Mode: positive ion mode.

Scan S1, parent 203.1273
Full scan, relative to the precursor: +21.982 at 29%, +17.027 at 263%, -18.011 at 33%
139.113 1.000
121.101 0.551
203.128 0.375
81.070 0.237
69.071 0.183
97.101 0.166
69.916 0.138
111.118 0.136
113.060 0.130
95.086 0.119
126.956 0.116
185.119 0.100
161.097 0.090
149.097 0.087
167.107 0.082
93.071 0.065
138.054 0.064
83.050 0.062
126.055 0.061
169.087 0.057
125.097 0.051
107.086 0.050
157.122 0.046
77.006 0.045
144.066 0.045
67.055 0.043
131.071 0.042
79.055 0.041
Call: Ion C10H19O4+, likely [M+H]+ of C10H18O4; structure open. (p = 0.96). RT = 11.2 min Collision energy 30.
Annotated peaks: 67.055 C5H7+ | 69.071 C5H9+ | 79.055 C6H7+ | 81.070 C6H9+ | 83.050 C5H7O+ | 93.071 C7H9+ | 95.086 C7H11+ | 97.101 C7H13+ | 107.086 C8H11+ (C2H8O4 lost) | 111.118 C8H15+ (C2H4O4 lost) | 113.060 C6H9O2+ (C4H10O2 lost) | 121.101 C9H13+ (CH6O4 lost) | 125.097 C8H13O+ (C2H6O3 lost) | 131.071 C6H11O3+ (C4H8O lost) | 139.113 C9H15O+ (CH2O2 + H2O lost) | 149.097 C10H13O+ (3 H2O lost) | 157.122 C9H17O2+ (CH2O2 lost) | 167.107 C10H15O2+ (2 H2O lost) | 169.087 C9H13O3+ (CH6O lost) | 203.128 precursor
Possible structures for C10H18O4 [M+H]+ (probability): Sebacic acid, O=C(O)CCCCCCCCC(=O)O (0.11) | none of these (0.89)

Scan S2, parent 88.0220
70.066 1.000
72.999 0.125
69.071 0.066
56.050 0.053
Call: No confident match or formula. RT = 11.3 min Collision energy 30.

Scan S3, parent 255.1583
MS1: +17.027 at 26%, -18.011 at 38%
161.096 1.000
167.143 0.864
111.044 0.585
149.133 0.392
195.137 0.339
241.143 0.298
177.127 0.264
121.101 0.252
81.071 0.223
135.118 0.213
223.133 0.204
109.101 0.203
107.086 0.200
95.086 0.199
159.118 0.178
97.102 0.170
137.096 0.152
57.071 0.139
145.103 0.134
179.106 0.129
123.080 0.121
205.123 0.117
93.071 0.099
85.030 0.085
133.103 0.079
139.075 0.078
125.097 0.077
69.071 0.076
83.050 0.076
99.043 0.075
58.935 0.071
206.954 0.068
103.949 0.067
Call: The ion is C14H23O4+. (p = 0.99). RT = 11.3 min Collision energy 30.
Annotated peaks: 57.071 C4H9+ | 69.071 C5H9+ | 81.071 C6H9+ | 83.050 C5H7O+ | 85.030 C4H5O2+ | 93.071 C7H9+ | 95.086 C7H11+ | 97.102 C7H13+ | 107.086 C8H11+ | 109.101 C8H13+ | 111.044 C6H7O2+ | 121.101 C9H13+ | 123.080 C8H11O+ | 125.097 C8H13O+ | 133.103 C10H13+ | 135.118 C10H15+ | 137.096 C9H13O+ | 139.075 C8H11O2+ | 149.133 C11H17+ | 159.118 C12H15+ (C2H8O4 lost) | 161.096 C11H13O+ (C3H10O3 lost) | 167.143 C11H19O+ (C3H4O3 lost) | 205.123 C13H17O2+ (CH6O2 lost) | 223.133 C13H19O3+ (CH4O lost) | 241.143 C13H21O4+ (CH2 lost)

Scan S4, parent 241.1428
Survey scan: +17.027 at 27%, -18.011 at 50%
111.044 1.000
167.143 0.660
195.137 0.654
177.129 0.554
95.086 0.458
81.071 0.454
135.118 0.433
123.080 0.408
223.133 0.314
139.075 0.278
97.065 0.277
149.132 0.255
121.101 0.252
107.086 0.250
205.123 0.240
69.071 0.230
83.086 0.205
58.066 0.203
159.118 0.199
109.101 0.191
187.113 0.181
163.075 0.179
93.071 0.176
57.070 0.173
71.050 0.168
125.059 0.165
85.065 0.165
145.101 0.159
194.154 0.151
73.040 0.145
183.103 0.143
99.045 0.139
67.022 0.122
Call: The ion is C13H21O4+. (p = 0.97) Co-elutes with S3, which gives this ion as a fragment: possibly formed in the source. RT = 11.4 min Collision energy 30.
Annotated peaks: 57.070 C4H9+ | 69.071 C5H9+ | 71.050 C4H7O+ | 81.071 C6H9+ | 83.086 C6H11+ | 85.065 C5H9O+ | 93.071 C7H9+ | 95.086 C7H11+ | 97.065 C6H9O+ | 99.045 C5H7O2+ | 107.086 C8H11+ | 109.101 C8H13+ | 111.044 C6H7O2+ | 121.101 C9H13+ | 123.080 C8H11O+ | 125.059 C7H9O2+ | 135.118 C10H15+ | 139.075 C8H11O2+ | 145.101 C11H13+ (C2H8O4 lost) | 159.118 C12H15+ (CH6O4 lost) | 163.075 C10H11O2+ (C3H10O2 lost) | 167.143 C11H19O+ (C2H2O3 lost) | 177.129 C12H17O+ (CH2O2 + H2O lost) | 183.103 C10H15O3+ (C3H6O lost) | 187.113 C13H15O+ (3 H2O lost) | 205.123 C13H17O2+ (2 H2O lost) | 223.133 C13H19O3+ (H2O lost)

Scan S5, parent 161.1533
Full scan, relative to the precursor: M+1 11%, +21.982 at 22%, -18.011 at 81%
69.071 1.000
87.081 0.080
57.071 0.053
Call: Ion C9H21O2+, likely [M+H]+ of C9H20O2; structure open. (p = 0.98). RT = 11.4 min Collision energy 30.
Annotated peaks: 57.071 C4H9+ | 69.071 C5H9+ (C4H12O2 lost) | 87.081 C5H11O+ (C4H10O lost)

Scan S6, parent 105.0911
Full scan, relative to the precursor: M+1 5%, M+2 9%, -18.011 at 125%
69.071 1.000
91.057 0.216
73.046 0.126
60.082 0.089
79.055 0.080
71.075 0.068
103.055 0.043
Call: Ion C5H13O2+, likely [M+H]+ of C5H12O2; structure open. (p = 0.94). RT = 11.4 min Collision energy 30.
Annotated peaks: 69.071 C5H9+ (2 H2O lost)
Possible structures for C5H12O2 [M+H]+ (probability): neopentyl glycol, CC(C)(CO)CO (0.35) | 1,5-Pentanediol, OCCCCCO (0.06) | CC(O)CC(C)O (0.03) | 3-methylbutane-1,2-diol, CC(C)C(O)CO (0.03) | pentane-1,2-diol, CCCC(O)CO (0.03) | none of these (0.50)

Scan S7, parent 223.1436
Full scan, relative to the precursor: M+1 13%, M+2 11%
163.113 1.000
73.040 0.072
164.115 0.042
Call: The ion is C12H19N2O2+. (p = 0.98). RT = 11.4 min Collision energy 30.
Annotated peaks: 73.040 C2H5N2O+ | 163.113 C11H15O+ (CH4N2O lost)

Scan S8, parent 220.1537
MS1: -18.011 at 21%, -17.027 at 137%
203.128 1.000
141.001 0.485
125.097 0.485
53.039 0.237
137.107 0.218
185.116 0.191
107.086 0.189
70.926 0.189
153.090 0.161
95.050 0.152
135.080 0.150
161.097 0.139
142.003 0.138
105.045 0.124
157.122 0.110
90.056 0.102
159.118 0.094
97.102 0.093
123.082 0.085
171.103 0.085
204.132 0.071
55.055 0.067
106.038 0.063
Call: Ion C10H22NO4+, likely [M+NH4]+ of C10H18O4; structure open. (p = 0.96). RT = 11.7 min Collision energy 30.
Annotated peaks: 53.039 C4H5+ | 55.055 C4H7+ | 95.050 C6H7O+ | 97.102 C7H13+ | 107.086 C8H11+ | 123.082 C8H11O+ (C2H11NO3 lost) | 125.097 C8H13O+ (C2H9NO3 lost) | 135.080 C9H11O+ (CH11NO3 lost) | 157.122 C9H17O2+ (CH5NO2 lost) | 171.103 C9H15O3+ (CH7NO lost) | 203.128 C10H19O4+ (NH3 lost)
Possible structures for C10H18O4 [M+NH4]+ (probability): COC(=O)CCCCCCCC(=O)O (0.11) | Sebacic acid, O=C(O)CCCCCCCCC(=O)O (0.06) | none of these (0.83)

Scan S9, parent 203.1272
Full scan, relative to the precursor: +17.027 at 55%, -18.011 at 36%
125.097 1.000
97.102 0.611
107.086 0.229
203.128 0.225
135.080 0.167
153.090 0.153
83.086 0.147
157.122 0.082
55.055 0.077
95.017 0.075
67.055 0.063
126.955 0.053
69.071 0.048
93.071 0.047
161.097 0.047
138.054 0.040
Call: The ion is C10H19O4+. Possibly formed in the source. (p = 1.00) Co-elutes with S8, which gives this ion as a fragment: possibly formed in the source. RT = 11.7 min Collision energy 30.
Annotated peaks: 55.055 C4H7+ | 67.055 C5H7+ | 69.071 C5H9+ | 83.086 C6H11+ | 93.071 C7H9+ | 97.102 C7H13+ | 107.086 C8H11+ (C2H8O4 lost) | 125.097 C8H13O+ (C2H6O3 lost) | 135.080 C9H11O+ (CH8O3 lost) | 157.122 C9H17O2+ (CH2O2 lost) | 203.128 precursor

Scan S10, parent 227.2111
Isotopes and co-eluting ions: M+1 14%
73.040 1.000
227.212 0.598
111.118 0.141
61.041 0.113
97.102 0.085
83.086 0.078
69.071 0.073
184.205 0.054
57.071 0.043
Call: The ion is C13H27N2O+. (p = 0.99). RT = 11.7 min Collision energy 30.
Annotated peaks: 57.071 C4H9+ | 69.071 C5H9+ | 73.040 C2H5N2O+ | 83.086 C6H11+ | 97.102 C7H13+ | 111.118 C8H15+ | 227.212 precursor

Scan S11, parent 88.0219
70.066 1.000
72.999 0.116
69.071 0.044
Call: Unknown. RT = 11.7 min Collision energy 30.

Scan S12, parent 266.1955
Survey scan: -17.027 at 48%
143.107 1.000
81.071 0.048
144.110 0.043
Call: Ion C12H28NO5+, likely [M+NH4]+ of C12H24O5; structure open. Class: Fatty Acyls. (p = 1.00). RT = 11.8 min Collision energy 30.
Annotated peaks: 81.071 C6H9+ | 143.107 C8H15O2+
Possible structures for C12H24O5 [M+NH4]+ (probability): 2-[2-(2-hydroxyethoxy)ethoxy]ethyl hexanoate, CCCCCC(=O)OCCOCCOCCO (0.45) | none of these (0.55)

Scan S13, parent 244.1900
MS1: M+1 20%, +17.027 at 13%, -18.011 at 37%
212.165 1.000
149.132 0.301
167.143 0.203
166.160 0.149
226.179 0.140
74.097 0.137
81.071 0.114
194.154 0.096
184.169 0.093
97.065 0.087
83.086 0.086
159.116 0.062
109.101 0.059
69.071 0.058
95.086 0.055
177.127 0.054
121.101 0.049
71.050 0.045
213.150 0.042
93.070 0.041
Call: Ion C13H26NO3+, likely [M+H]+ of C13H25NO3; structure open. Class: Fatty Acyls. (p = 0.97). RT = 11.9 min Collision energy 30.
Annotated peaks: 69.071 C5H9+ | 71.050 C4H7O+ | 74.097 C4H12N+ | 81.071 C6H9+ | 83.086 C6H11+ | 93.070 C7H9+ | 95.086 C7H11+ | 97.065 C6H9O+ | 109.101 C8H13+ | 121.101 C9H13+ | 166.160 C11H20N+ (C2H6O3 lost) | 167.143 C11H19O+ (C2H7NO2 lost) | 184.169 C11H22NO+ (C2H4O2 lost) | 194.154 C12H20NO+ (CH6O2 lost) | 212.165 C12H22NO2+ (CH4O lost) | 213.150 C12H21O3+ (CH5N lost)

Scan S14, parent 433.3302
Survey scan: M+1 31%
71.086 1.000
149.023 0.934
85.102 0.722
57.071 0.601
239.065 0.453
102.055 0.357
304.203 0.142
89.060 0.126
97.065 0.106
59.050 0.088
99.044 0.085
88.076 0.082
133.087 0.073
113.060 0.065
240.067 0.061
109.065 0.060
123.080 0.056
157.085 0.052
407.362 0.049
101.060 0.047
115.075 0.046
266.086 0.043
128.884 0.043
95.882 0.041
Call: The ion is C27H45O4+. (p = 1.00). RT = 12.0 min Collision energy 30.
Annotated peaks: 57.071 C4H9+ | 59.050 C3H7O+ | 71.086 C5H11+ | 85.102 C6H13+ | 97.065 C6H9O+ | 99.044 C5H7O2+ | 101.060 C5H9O2+ | 109.065 C7H9O+ | 113.060 C6H9O2+ | 115.075 C6H11O2+ | 123.080 C8H11O+ | 149.023 C8H5O3+

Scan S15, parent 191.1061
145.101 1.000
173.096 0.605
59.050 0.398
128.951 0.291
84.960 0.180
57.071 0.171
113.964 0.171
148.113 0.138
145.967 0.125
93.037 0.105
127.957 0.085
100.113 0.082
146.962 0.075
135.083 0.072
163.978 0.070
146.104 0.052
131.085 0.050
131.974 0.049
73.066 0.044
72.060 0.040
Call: The ion is C12H15O2+. (p = 0.99). RT = 12.0 min Collision energy 30.
Annotated peaks: 57.071 C4H9+ | 59.050 C3H7O+ | 73.066 C4H9O+ | 131.085 C10H11+ (C2H4O2 lost) | 145.101 C11H13+ (CH2O2 lost) | 173.096 C12H13O+ (H2O lost)
Possible structures for C12H14O2 [M+H]+ (probability): Butylphthalide, CCCCC1OC(=O)c2ccccc21 (0.26) | 12-oxatetracyclo[7.2.1.15,8.01,5]tridec-9-en-13-one, O=C1C2CCC13CCCC31CC=C2O1 (0.04) | 12-oxatricyclo[4.4.3.01,6]trideca-3,8-dien-11-one, O=C1OCC23CC=CCC12CC=CC3 (0.04) | none of these (0.66)

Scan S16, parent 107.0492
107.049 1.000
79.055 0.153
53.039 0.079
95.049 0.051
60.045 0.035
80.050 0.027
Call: The ion is C7H7O+. (p = 0.93). RT = 12.0 min Collision energy 30.
Annotated peaks: 53.039 C4H5+ (C3H2O lost) | 79.055 C6H7+ (CO lost) | 107.049 precursor

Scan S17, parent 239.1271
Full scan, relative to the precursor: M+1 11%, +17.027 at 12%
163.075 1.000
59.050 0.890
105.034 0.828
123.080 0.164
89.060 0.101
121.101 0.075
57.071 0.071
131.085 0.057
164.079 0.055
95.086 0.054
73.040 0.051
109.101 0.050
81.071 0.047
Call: Ion C13H19O4+, likely [M+H]+ of C13H18O4; structure open. (p = 0.95). RT = 12.1 min Collision energy 30.
Annotated peaks: 57.071 C4H9+ | 59.050 C3H7O+ | 81.071 C6H9+ | 89.060 C4H9O2+ | 95.086 C7H11+ | 105.034 C7H5O+ | 109.101 C8H13+ | 121.101 C9H13+ | 123.080 C8H11O+ | 131.085 C10H11+ | 163.075 C10H11O2+ (C3H8O2 lost)
Possible structures for C13H18O4 [M+H]+ (probability): 2-[2-(2-methoxyethoxy)ethoxy]-1-phenylethanone, COCCOCCOCC(=O)c1ccccc1 (0.14) | 1-(2-hydroxypropoxy)propan-2-yl benzoate, CC(O)COCC(C)OC(=O)c1ccccc1 (0.09) | none of these (0.77)

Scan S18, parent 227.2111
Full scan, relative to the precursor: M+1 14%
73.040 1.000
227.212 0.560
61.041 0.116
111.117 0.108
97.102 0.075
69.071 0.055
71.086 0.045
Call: Ion C13H27N2O+, likely [M+H]+ of C13H26N2O; structure open. (p = 0.70). RT = 12.1 min Collision energy 30.
Annotated peaks: 69.071 C5H9+ | 71.086 C5H11+ | 73.040 C2H5N2O+ | 97.102 C7H13+ | 111.117 C8H15+ | 227.212 precursor

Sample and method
Sample origin: Homo sapiens
Instrument: Agilent 6545 QTOF
Preparation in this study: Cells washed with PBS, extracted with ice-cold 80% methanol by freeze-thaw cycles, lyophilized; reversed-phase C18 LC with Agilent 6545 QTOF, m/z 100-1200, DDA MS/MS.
Genotype: control (empty vector)
Strain: MDA-MB-231
Extract: 80% methanol
Material: breast cancer cells
Run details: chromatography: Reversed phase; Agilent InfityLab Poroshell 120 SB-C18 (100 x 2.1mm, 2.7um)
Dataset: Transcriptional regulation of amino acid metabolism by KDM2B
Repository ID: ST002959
